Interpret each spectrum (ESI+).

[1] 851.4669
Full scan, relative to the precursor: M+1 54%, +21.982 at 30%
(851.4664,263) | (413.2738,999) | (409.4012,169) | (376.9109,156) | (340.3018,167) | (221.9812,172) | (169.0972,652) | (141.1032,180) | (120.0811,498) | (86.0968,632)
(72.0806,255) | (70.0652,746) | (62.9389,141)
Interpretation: Composition C43H63N8O10+; not identified further. Confidence 0.90. tR 12.9 min. Energy setting: 30.
Fragment ions: 70.0652 = C4H8N+; 72.0806 = C4H10N+; 86.0968 = C5H12N+; 120.0811 = C8H10N+; 141.1032 = C7H13N2O+; 169.0972 = C8H13N2O2+; 409.4012 = C23H49N6+; 851.4664 = precursor

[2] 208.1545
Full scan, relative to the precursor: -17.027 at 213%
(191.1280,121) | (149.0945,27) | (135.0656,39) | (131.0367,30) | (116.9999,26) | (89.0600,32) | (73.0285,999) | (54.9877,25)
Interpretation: Composition C9H22NO4+; not identified further. Confidence 1.00. tR 12.8 min. Energy setting: 30.
Fragment ions: 73.0285 = C3H5O2+ (loss of C6H17NO2); 191.1280 = C9H19O4+ (loss of NH3)

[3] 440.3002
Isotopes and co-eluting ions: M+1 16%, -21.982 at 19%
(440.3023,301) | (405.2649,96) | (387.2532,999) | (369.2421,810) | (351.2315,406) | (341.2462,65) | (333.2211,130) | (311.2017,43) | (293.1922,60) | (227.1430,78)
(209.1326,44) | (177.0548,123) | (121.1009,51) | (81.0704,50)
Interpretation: C24H42NO6+; most likely C24H38O6 as [M+NH4]+. No structure assigned. Confidence 0.96. tR 12.7 min. Energy setting: 30.
Fragment ions: 81.0704 = C6H9+; 121.1009 = C9H13+; 177.0548 = C10H9O3+; 209.1326 = C16H17+; 227.1430 = C16H19O+; 311.2017 = C21H27O2+ (loss of C3H15NO4); 351.2315 = C24H31O2+ (loss of H11NO4); 369.2421 = C24H33O3+ (loss of H9NO3); 387.2532 = C24H35O4+ (loss of 2 H2O + NH3); 405.2649 = C24H37O5+ (loss of H2O + NH3); 440.3023 = precursor

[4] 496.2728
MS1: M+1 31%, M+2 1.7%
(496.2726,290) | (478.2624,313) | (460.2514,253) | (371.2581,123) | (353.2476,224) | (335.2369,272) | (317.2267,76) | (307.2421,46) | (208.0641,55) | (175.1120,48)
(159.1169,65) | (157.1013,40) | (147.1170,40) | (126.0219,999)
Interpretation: Composition C26H42NO6S+; not identified further. May be an in-source fragment. Confidence 1.00. tR 12.6 min. Energy setting: 30.
Fragment ions: 126.0219 = C2H8NO3S+; 147.1170 = C11H15+; 159.1169 = C12H15+; 175.1120 = C12H15O+; 208.0641 = C7H14NO4S+; 307.2421 = C23H31+ (loss of C3H11NO6S); 317.2267 = C24H29+ (loss of C2H13NO6S); 335.2369 = C24H31O+ (loss of C2H11NO5S); 353.2476 = C24H33O2+ (loss of C2H9NO4S); 371.2581 = C24H35O3+ (loss of C2H7NO3S); 460.2514 = C26H38NO4S+ (loss of 2 H2O); 478.2624 = C26H40NO5S+ (loss of H2O); 496.2726 = precursor

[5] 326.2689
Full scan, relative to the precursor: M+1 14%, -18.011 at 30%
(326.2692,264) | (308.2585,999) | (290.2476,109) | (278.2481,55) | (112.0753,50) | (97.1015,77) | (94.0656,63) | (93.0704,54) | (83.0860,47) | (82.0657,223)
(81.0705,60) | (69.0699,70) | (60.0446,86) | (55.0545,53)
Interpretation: Composition C19H36NO3+; not identified further. Confidence 0.99. tR 12.7 min. Energy setting: 30.
Fragment ions: 55.0545 = C4H7+; 60.0446 = C2H6NO+; 69.0699 = C5H9+; 81.0705 = C6H9+; 82.0657 = C5H8N+; 83.0860 = C6H11+; 93.0704 = C7H9+; 94.0656 = C6H8N+; 97.1015 = C7H13+; 112.0753 = C6H10NO+; 278.2481 = C18H32NO+ (loss of CH4O2); 290.2476 = C19H32NO+ (loss of 2 H2O); 308.2585 = C19H34NO2+ (loss of H2O); 326.2692 = precursor

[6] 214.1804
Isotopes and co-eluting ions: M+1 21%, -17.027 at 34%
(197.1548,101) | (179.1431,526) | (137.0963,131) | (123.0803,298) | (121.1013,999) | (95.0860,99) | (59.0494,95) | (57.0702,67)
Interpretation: Composition C12H24NO2+; not identified further. Confidence 1.00. tR 12.9 min. Energy setting: 30.
Fragment ions: 57.0702 = C4H9+ (loss of C8H15NO2); 59.0494 = C3H7O+ (loss of C9H17NO); 95.0860 = C7H11+ (loss of C5H13NO2); 121.1013 = C9H13+ (loss of C3H11NO2); 137.0963 = C9H13O+ (loss of C3H11NO); 179.1431 = C12H19O+ (loss of H2O + NH3)

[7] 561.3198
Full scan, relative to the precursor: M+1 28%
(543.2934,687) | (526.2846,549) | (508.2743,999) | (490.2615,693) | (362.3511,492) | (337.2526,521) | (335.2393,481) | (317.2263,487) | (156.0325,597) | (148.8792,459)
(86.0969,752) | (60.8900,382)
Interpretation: Unassigned. tR 12.8 min. Energy setting: 30.

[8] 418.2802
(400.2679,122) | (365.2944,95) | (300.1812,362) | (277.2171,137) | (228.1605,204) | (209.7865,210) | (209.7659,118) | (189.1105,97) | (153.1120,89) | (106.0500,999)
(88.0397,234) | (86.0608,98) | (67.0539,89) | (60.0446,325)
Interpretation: C21H40NO7+; most likely C21H39NO7 as [M+H]+. No structure assigned. Confidence 0.91. tR 12.8 min. Energy setting: 30.
Fragment ions: 60.0446 = C2H6NO+; 67.0539 = C5H7+; 86.0608 = C4H8NO+; 88.0397 = C3H6NO2+; 106.0500 = C3H8NO3+; 228.1605 = C12H22NO3+ (loss of C9H18O4); 277.2171 = C18H29O2+ (loss of C3H11NO5); 300.1812 = C15H26NO5+ (loss of C6H14O2)

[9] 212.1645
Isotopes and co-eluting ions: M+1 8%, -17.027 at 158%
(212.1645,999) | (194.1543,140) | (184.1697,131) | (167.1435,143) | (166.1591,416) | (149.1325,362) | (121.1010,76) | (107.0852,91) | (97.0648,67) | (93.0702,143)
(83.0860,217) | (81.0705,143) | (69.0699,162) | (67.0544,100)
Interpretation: Composition C12H22NO2+; not identified further. Confidence 1.00. tR 12.7 min. Energy setting: 30.
Fragment ions: 67.0544 = C5H7+ (loss of C7H15NO2); 69.0699 = C5H9+ (loss of C7H13NO2); 81.0705 = C6H9+ (loss of C6H13NO2); 83.0860 = C6H11+ (loss of C6H11NO2); 93.0702 = C7H9+ (loss of C5H13NO2); 97.0648 = C6H9O+ (loss of C6H13NO); 107.0852 = C8H11+ (loss of C4H11NO2); 121.1010 = C9H13+ (loss of C3H9NO2); 149.1325 = C11H17+ (loss of CH5NO2); 166.1591 = C11H20N+ (loss of CH2O2); 167.1435 = C11H19O+ (loss of CH3NO); 184.1697 = C11H22NO+ (loss of CO); 194.1543 = C12H20NO+ (loss of H2O); 212.1645 = precursor

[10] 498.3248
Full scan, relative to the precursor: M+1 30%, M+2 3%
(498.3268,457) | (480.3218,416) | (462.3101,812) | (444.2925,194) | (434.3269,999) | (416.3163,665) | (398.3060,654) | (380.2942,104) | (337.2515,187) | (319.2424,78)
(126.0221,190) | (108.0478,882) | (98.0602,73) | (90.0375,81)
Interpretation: C27H48NO5S+; most likely C27H47NO5S as [M+H]+. No structure assigned. Confidence 0.95. tR 12.7 min. Energy setting: 30.
Fragment ions: 90.0375 = C3H8NS+; 98.0602 = C5H8NO+; 108.0478 = C3H10NOS+; 126.0221 = C2H8NO3S+; 319.2424 = C24H31+ (loss of C3H17NO5S); 380.2942 = C26H38NO+ (loss of CH10O4S); 398.3060 = C26H40NO2+ (loss of CH8O3S); 416.3163 = C26H42NO3+ (loss of CH6O2S); 434.3269 = C26H44NO4+ (loss of CH4OS); 444.2925 = C27H42NO2S+ (loss of 3 H2O); 498.3268 = precursor
Possible structures for C27H47NO5S [M+H]+ (probability): CC(CCC(=O)NCCS(C)=O)C1CCC2C3C(O)CC4CC(O)CCC4(C)C3CC(O)C12C (0.19); CC(CCC(=O)NCCS(C)=O)C1CCC2C3C(O)C(O)C4CC(O)CCC4(C)C3CCC12C (in silico) (0.11); other (0.70)

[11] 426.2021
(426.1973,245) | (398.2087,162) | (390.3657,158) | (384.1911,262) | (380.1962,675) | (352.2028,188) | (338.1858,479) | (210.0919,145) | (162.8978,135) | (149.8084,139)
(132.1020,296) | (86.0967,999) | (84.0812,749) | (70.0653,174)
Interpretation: Composition C23H28N3O5+; not identified further. Confidence 0.97. tR 12.9 min. Energy setting: 30.
Fragment ions: 70.0653 = C4H8N+; 84.0812 = C5H10N+; 86.0967 = C5H12N+; 132.1020 = C6H14NO2+; 210.0919 = C14H12NO+; 338.1858 = C20H24N3O2+ (loss of C3H4O3); 352.2028 = C21H26N3O2+ (loss of C2H2O3); 380.1962 = C22H26N3O3+ (loss of CH2O2); 384.1911 = C21H26N3O4+ (loss of C2H2O); 398.2087 = C22H28N3O4+ (loss of CO)

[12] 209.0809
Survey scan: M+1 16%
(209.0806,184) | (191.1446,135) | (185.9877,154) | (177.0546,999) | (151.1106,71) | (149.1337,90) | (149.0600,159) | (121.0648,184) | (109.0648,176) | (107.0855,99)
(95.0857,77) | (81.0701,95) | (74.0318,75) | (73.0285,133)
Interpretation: Composition C11H13O4+; not identified further. Confidence 0.99. tR 12.8 min. Energy setting: 30.
Fragment ions: 73.0285 = C3H5O2+ (loss of C8H8O2); 81.0701 = C6H9+ (loss of C5H4O4); 95.0857 = C7H11+ (loss of C4H2O4); 107.0855 = C8H11+ (loss of C3H2O4); 109.0648 = C7H9O+ (loss of C4H4O3); 121.0648 = C8H9O+ (loss of C3H4O3); 149.0600 = C9H9O2+ (loss of C2H4O2); 177.0546 = C10H9O3+ (loss of CH4O); 209.0806 = precursor
Possible structures for C11H12O4 [M+H]+ (probability): Methyl ferulate, COC(=O)C=Cc1ccc(O)c(OC)c1 (0.14); Sinapaldehyde, COc1cc(C=CC=O)cc(OC)c1O (0.06); other (0.80)

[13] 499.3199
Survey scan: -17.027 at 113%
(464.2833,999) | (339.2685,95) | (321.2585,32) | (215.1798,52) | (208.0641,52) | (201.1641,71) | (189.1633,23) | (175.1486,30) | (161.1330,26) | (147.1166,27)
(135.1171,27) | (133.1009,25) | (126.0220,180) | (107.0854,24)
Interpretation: Ion formula probably C26H47N2O5S+. Confidence 0.65. tR 12.9 min. Energy setting: 30.
Fragment ions: 126.0220 = C2H8NO3S+; 201.1641 = C15H21+; 208.0641 = C7H14NO4S+; 215.1798 = C16H23+; 339.2685 = C24H35O+ (loss of C2H12N2O4S); 464.2833 = C26H42NO4S+ (loss of H2O + NH3)
Possible structures (probability): CC(CCC(=O)NCCS(=O)(=O)O)C1CCC2C3CC=C4CC(O)CCC4(C)C3CCC12C as [M+NH4]+ (0.09); CC(CCC(=O)NCCS(=O)(=O)O)C1CCC2C3C(O)CC4CC=CCC4(C)C3CCC12C as [M+NH4]+ (in silico) (0.03); CC(CCC(=O)NCCS(=O)(=O)O)C1CCC2C3C(O)CC4CC(N)CCC4(C)C3CCC12C as [M+H]+ (0.03); other (0.85)

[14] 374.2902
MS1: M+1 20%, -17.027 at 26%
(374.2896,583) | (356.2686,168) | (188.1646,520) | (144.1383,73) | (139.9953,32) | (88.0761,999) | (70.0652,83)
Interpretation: Ion formula probably C20H40NO5+. Confidence 0.85. tR 12.9 min. Energy setting: 30.
Fragment ions: 70.0652 = C4H8N+; 88.0761 = C4H10NO+; 144.1383 = C8H18NO+; 188.1646 = C10H22NO2+ (loss of C10H18O3); 374.2896 = precursor

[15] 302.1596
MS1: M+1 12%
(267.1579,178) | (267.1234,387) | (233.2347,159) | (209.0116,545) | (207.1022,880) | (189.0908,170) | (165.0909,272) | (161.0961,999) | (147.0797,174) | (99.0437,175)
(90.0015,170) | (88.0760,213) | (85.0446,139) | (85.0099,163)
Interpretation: Composition C14H24NO6+; not identified further. Confidence 1.00. tR 12.7 min. Energy setting: 30.
Fragment ions: 99.0437 = C5H7O2+; 147.0797 = C10H11O+ (loss of C4H13NO5); 161.0961 = C11H13O+ (loss of C3H11NO5); 165.0909 = C10H13O2+ (loss of C4H11NO4); 189.0908 = C12H13O2+ (loss of C2H11NO4); 207.1022 = C12H15O3+ (loss of C2H9NO3); 267.1234 = C14H19O5+ (loss of H2O + NH3)

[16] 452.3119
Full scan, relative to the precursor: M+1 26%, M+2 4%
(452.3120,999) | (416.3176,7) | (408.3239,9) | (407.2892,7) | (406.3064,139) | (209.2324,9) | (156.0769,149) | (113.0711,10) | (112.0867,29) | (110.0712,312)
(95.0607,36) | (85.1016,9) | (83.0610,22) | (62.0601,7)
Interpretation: C24H42N3O5+; most likely C24H41N3O5 as [M+H]+. No structure assigned. Likely class: Carboxylic acids and derivatives. Confidence 0.91. tR 12.9 min. Energy setting: 30.
Fragment ions: 83.0610 = C4H7N2+; 95.0607 = C5H7N2+; 110.0712 = C5H8N3+; 112.0867 = C5H10N3+; 156.0769 = C6H10N3O2+; 406.3064 = C23H40N3O3+ (loss of CH2O2); 452.3120 = precursor
Possible structures for C24H41N3O5 [M+H]+ (probability): O=C(O)CCCCCCCCCCCCCCCCC(=O)NC(Cc1cnc[nH]1)C(=O)O (in silico) (0.09); O=C(CCCCCCCC1OC1CCCCCCCCO)NC(Cc1cnc[nH]1)C(=O)O (in silico) (0.05); other (0.86)

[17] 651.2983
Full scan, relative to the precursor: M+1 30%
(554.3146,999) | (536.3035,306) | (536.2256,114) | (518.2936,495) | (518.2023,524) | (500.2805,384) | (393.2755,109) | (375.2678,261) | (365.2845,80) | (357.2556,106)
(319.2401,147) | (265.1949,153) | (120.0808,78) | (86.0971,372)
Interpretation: No confident match or formula. tR 12.9 min. Energy setting: 30.

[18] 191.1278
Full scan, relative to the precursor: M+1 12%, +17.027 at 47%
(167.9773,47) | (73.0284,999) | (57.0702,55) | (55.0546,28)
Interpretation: C9H19O4+; most likely C9H18O4 as [M+H]+. No structure assigned. Likely class: Carboxylic acids and derivatives. Confidence 0.95. tR 12.8 min. Energy setting: 30.
Fragment ions: 57.0702 = C4H9+ (loss of C5H10O4); 73.0284 = C3H5O2+ (loss of C6H14O2)
Possible structures for C9H18O4 [M+H]+ (probability): 2-(2-butoxyethoxy)ethyl formate, CCCCOCCOCCOC=O (0.26); other (0.74)

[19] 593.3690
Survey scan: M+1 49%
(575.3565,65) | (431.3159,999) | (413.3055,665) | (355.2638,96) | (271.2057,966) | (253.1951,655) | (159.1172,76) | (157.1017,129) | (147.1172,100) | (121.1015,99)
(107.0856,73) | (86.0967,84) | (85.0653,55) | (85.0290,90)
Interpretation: Composition C33H53O9+; not identified further. Likely class: Steroids and steroid derivatives. Confidence 1.00. tR 13.0 min. Energy setting: 30.
Fragment ions: 85.0290 = C4H5O2+; 85.0653 = C5H9O+; 107.0856 = C8H11+; 121.1015 = C9H13+; 147.1172 = C11H15+; 157.1017 = C12H13+; 159.1172 = C12H15+; 253.1951 = C19H25+; 271.2057 = C19H27O+; 355.2638 = C24H35O2+; 413.3055 = C27H41O3+ (loss of C6H12O6); 431.3159 = C27H43O4+ (loss of C6H10O5); 575.3565 = C33H51O8+ (loss of H2O)

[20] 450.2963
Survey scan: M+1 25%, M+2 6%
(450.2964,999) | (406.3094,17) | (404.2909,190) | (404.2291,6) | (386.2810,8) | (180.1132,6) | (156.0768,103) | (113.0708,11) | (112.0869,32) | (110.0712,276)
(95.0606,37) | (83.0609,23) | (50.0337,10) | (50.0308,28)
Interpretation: C24H40N3O5+; most likely C24H39N3O5 as [M+H]+. No structure assigned. Likely class: Carboxylic acids and derivatives. Confidence 0.76. tR 12.7 min. Energy setting: 30.
Fragment ions: 83.0609 = C4H7N2+; 95.0606 = C5H7N2+; 110.0712 = C5H8N3+; 112.0869 = C5H10N3+; 113.0708 = C5H9N2O+; 156.0768 = C6H10N3O2+; 404.2909 = C23H38N3O3+ (loss of CH2O2); 450.2964 = precursor

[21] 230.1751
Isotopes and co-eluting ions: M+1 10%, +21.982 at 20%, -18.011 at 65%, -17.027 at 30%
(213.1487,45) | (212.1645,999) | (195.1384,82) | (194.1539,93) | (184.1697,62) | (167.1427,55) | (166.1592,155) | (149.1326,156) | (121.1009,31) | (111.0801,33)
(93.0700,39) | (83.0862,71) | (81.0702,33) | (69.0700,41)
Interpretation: C12H24NO3+; most likely C12H23NO3 as [M+H]+. No structure assigned. Likely class: Fatty Acyls. Confidence 0.98. tR 12.7 min. Energy setting: 30.
Fragment ions: 69.0700 = C5H9+ (loss of C7H15NO3); 83.0862 = C6H11+ (loss of C6H13NO3); 149.1326 = C11H17+ (loss of CH7NO3); 166.1592 = C11H20N+ (loss of CH2O2 + H2O); 167.1427 = C11H19O+ (loss of CH5NO2); 184.1697 = C11H22NO+ (loss of CH2O2); 194.1539 = C12H20NO+ (loss of 2 H2O); 195.1384 = C12H19O2+ (loss of H2O + NH3); 212.1645 = C12H22NO2+ (loss of H2O); 213.1487 = C12H21O3+ (loss of NH3)
Possible structures for C12H23NO3 [M+H]+ (probability): 12-amino-12-oxododecanoic acid, NC(=O)CCCCCCCCCCC(=O)O (in silico) (0.21); other (0.79)

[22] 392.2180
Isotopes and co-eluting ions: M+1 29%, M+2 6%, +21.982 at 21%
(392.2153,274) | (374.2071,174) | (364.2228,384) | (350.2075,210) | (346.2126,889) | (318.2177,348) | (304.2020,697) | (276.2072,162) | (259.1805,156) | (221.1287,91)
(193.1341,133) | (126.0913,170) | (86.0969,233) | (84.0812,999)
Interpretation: Ion formula probably C20H30N3O5+. Confidence 0.78. tR 12.6 min. Energy setting: 30.
Fragment ions: 84.0812 = C5H10N+; 86.0969 = C5H12N+; 126.0913 = C7H12NO+; 193.1341 = C11H17N2O+ (loss of C9H13NO4); 221.1287 = C12H17N2O2+ (loss of C8H13NO3); 259.1805 = C16H23N2O+ (loss of C4H7NO4); 276.2072 = C16H26N3O+ (loss of C4H4O4); 304.2020 = C17H26N3O2+ (loss of C3H4O3); 318.2177 = C18H28N3O2+ (loss of C2H2O3); 346.2126 = C19H28N3O3+ (loss of CH2O2); 350.2075 = C18H28N3O4+ (loss of C2H2O); 364.2228 = C19H30N3O4+ (loss of CO); 374.2071 = C20H28N3O4+ (loss of H2O); 392.2153 = precursor

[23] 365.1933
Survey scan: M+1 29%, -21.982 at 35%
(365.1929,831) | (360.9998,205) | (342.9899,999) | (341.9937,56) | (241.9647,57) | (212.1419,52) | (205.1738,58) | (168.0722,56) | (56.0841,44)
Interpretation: Not annotated. tR 12.8 min. Energy setting: 30.

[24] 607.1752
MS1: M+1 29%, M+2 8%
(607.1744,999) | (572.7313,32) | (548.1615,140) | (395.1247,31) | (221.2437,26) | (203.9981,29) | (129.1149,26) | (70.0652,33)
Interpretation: Not annotated. tR 12.7 min. Energy setting: 30.

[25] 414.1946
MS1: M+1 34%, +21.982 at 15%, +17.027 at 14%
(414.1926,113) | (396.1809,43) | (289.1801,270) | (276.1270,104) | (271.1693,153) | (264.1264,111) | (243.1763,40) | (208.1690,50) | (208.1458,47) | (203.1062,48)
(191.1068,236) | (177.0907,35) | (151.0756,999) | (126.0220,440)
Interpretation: C20H32NO6S+; most likely C20H31NO6S as [M+H]+. No structure assigned. Likely class: Benzopyrans. Confidence 0.97. tR 12.9 min. Energy setting: 30.
Fragment ions: 126.0220 = C2H8NO3S+; 151.0756 = C9H11O2+; 191.1068 = C12H15O2+; 203.1062 = C13H15O2+; 208.1690 = C13H22NO+; 264.1264 = C11H22NO4S+ (loss of C9H10O2); 271.1693 = C18H23O2+ (loss of C2H9NO4S); 276.1270 = C12H22NO4S+ (loss of C8H10O2); 289.1801 = C18H25O3+ (loss of C2H7NO3S); 414.1926 = precursor
Possible structures for C20H31NO6S [M+H]+ (probability): Cc1c(O)cc2c(c1C)OC(C)(CCCC(C)C(=O)NCCS(=O)(=O)O)CC2 (in silico) (0.21); other (0.79)

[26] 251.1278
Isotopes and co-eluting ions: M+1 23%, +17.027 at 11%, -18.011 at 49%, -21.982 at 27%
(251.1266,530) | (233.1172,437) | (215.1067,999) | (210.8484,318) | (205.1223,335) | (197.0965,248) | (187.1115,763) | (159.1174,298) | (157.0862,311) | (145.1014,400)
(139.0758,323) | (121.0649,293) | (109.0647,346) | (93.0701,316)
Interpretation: Composition C14H19O4+; not identified further. Confidence 1.00. tR 12.7 min. Energy setting: 30.
Fragment ions: 93.0701 = C7H9+ (loss of C7H10O4); 109.0647 = C7H9O+ (loss of C7H10O3); 121.0649 = C8H9O+ (loss of C6H10O3); 139.0758 = C8H11O2+ (loss of C6H8O2); 145.1014 = C11H13+ (loss of C3H6O4); 157.0862 = C8H13O3+ (loss of C6H6O); 159.1174 = C12H15+ (loss of C2H4O4); 187.1115 = C13H15O+ (loss of CH2O2 + H2O); 197.0965 = C14H13O+ (loss of 3 H2O); 205.1223 = C13H17O2+ (loss of CH2O2); 215.1067 = C14H15O2+ (loss of 2 H2O); 233.1172 = C14H17O3+ (loss of H2O); 251.1266 = precursor

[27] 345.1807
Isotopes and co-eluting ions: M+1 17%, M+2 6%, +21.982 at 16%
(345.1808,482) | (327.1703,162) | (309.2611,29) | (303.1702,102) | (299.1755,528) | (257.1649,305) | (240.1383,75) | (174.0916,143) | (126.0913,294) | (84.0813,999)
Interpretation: C19H25N2O4+; most likely C19H24N2O4 as [M+H]+. No structure assigned. Confidence 0.79. tR 12.7 min. Energy setting: 30.
Fragment ions: 84.0813 = C5H10N+; 126.0913 = C7H12NO+; 174.0916 = C11H12NO+ (loss of C8H13NO3); 240.1383 = C16H18NO+ (loss of C3H7NO3); 257.1649 = C16H21N2O+ (loss of C3H4O3); 299.1755 = C18H23N2O2+ (loss of CH2O2); 303.1702 = C17H23N2O3+ (loss of C2H2O); 327.1703 = C19H23N2O3+ (loss of H2O); 345.1808 = precursor

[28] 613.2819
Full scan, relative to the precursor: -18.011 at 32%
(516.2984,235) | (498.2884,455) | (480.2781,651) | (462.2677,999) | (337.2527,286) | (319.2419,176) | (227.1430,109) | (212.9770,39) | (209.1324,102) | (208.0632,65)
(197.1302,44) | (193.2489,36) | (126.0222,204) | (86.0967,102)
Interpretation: Unassigned. tR 12.7 min. Energy setting: 30.

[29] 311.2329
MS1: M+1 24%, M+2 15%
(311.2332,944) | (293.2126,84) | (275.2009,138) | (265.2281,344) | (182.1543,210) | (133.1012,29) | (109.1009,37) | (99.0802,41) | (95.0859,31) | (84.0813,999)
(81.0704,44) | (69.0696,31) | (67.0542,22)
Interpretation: Composition C17H31N2O3+; not identified further. Confidence 0.99. tR 12.7 min. Energy setting: 30.
Fragment ions: 81.0704 = C6H9+; 84.0813 = C5H10N+; 99.0802 = C6H11O+; 182.1543 = C11H20NO+ (loss of C6H11NO2); 265.2281 = C16H29N2O+ (loss of CH2O2); 311.2332 = precursor

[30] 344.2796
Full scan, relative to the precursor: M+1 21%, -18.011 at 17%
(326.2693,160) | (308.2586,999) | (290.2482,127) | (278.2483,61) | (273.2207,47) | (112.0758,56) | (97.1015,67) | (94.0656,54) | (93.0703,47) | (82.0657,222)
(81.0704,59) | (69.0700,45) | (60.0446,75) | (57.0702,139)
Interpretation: Composition C19H38NO4+; not identified further. Confidence 1.00. tR 12.7 min. Energy setting: 30.
Fragment ions: 57.0702 = C4H9+; 60.0446 = C2H6NO+; 69.0700 = C5H9+; 81.0704 = C6H9+; 82.0657 = C5H8N+; 93.0703 = C7H9+; 94.0656 = C6H8N+; 97.1015 = C7H13+; 112.0758 = C6H10NO+; 273.2207 = C19H29O+ (loss of H9NO3); 278.2483 = C18H32NO+ (loss of CH6O3); 290.2482 = C19H32NO+ (loss of 3 H2O); 308.2586 = C19H34NO2+ (loss of 2 H2O); 326.2693 = C19H36NO3+ (loss of H2O)

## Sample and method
Instrument: Thermo Q Exactive Orbitrap
Preparation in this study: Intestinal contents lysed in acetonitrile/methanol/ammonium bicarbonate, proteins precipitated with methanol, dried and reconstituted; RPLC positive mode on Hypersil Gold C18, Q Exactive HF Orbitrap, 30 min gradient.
Sample metadata: run type: pooled QC; material: Feces; chromatography: Reversed phase; Thermo Hypersil GOLD aQ (100 x 2.1mm,1.9um)
Study: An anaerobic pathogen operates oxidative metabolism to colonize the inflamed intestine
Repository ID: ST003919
